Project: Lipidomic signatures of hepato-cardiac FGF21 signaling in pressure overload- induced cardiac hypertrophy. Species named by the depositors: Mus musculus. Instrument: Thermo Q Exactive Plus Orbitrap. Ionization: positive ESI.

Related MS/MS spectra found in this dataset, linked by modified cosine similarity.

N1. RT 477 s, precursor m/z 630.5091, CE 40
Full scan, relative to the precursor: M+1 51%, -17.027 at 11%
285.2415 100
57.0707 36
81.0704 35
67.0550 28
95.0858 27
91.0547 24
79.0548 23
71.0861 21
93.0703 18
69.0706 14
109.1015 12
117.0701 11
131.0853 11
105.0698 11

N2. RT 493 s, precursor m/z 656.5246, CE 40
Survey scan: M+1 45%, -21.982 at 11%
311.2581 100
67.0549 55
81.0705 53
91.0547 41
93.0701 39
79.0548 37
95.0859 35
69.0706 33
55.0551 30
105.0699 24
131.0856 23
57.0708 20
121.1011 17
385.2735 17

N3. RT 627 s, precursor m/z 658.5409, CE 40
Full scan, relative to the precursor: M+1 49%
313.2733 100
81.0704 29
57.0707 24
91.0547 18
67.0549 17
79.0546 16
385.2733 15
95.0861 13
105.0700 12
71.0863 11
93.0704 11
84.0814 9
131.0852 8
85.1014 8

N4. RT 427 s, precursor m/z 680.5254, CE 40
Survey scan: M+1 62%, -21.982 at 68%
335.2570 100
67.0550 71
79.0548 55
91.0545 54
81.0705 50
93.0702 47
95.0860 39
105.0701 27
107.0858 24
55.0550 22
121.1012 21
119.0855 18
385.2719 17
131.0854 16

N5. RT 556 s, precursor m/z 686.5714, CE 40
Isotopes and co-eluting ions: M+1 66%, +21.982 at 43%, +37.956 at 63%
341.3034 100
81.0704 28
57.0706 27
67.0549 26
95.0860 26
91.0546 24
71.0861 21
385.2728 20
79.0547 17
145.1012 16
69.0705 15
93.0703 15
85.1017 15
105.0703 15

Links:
N4 - N2: 24.0008 (+C2)
N2 - N1: 26.0155 (+C2H2)
N5 - N2: 30.0468 (+C2H6)
N3 - N1: 28.0318 (+C2H4)

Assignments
N2: Ion C41H70NO5+, likely [M+NH4]+ of C41H66O5; structure open. Likely class: Glycerolipids.
N4: Tentative composition C43H70NO5+.
N1: Level 3: DG 14:0_22:6 | C39H64O5 | [M+NH4]+.
N5: diacylglycerol; DG 18:0_22:6; C43H72O5; [M+NH4]+.
N3: Ion formula C41H72NO5+; adduct and structure open.
